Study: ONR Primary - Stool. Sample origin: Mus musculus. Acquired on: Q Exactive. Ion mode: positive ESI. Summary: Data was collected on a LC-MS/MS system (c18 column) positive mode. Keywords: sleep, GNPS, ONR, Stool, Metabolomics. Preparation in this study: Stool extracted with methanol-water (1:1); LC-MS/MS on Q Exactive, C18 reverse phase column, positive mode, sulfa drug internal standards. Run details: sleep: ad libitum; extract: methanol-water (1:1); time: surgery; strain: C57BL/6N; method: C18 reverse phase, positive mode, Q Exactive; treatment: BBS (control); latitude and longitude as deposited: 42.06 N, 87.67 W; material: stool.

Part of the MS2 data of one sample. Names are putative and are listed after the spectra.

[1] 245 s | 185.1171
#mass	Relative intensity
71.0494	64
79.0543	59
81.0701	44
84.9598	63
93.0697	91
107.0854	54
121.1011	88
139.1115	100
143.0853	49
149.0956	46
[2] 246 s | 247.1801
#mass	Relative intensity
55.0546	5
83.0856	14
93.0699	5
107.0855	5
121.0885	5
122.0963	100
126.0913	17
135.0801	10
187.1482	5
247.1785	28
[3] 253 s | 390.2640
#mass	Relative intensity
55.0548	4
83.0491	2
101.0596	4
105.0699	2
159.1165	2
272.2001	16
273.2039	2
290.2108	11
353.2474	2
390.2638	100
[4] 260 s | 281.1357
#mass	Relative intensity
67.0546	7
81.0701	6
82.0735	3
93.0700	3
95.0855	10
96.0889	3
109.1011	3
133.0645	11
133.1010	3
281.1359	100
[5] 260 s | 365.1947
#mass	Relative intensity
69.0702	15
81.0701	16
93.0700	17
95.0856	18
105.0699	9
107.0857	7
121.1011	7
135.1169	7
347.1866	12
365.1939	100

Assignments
1 (185.1171): Composition C10H17O3+; not identified further. Estimated probability 1.00.
Peak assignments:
- 71.0494 C4H7O+
- 79.0543 C6H7+
- 81.0701 C6H9+
- 93.0697 C7H9+
- 107.0854 C8H11+
- 121.1011 C9H13+
- 139.1115 C9H15O+
- 149.0956 C10H13O+
2 (247.1801): Composition C15H23N2O+; not identified further.
Peak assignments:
- 55.0546 C4H7+
- 83.0856 C6H11+
- 93.0699 C7H9+
- 107.0855 C8H11+
- 122.0963 C8H12N+
- 126.0913 C7H12NO+
- 135.0801 C9H11O+
- 187.1482 C14H19+
- 247.1785 precursor
3 (390.2640): Best ion formula, uncertain: C23H36NO4+.
Peak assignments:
- 55.0548 C4H7+
- 83.0491 C5H7O+
- 101.0596 C5H9O2+
- 105.0699 C8H9+
- 159.1165 C12H15+
- 272.2001 C18H26NO+
- 290.2108 C18H28NO2+
- 390.2638 precursor
4 (281.1357): Composition C13H22NaO5+; not identified further. This ion alone may not settle the call. Estimated probability 0.95.
Peak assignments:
- 67.0546 C5H7+
- 81.0701 C6H9+
- 93.0700 C7H9+
- 95.0855 C7H11+
- 109.1011 C8H13+
- 133.0645 C9H9O+
- 133.1010 C10H13+
- 281.1359 precursor
5 (365.1947): Composition C20H29O6+; not identified further.
Peak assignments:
- 69.0702 C5H9+
- 81.0701 C6H9+
- 93.0700 C7H9+
- 95.0856 C7H11+
- 105.0699 C8H9+
- 107.0857 C8H11+
- 121.1011 C9H13+
- 135.1169 C10H15+
- 347.1866 C20H27O5+
- 365.1939 precursor
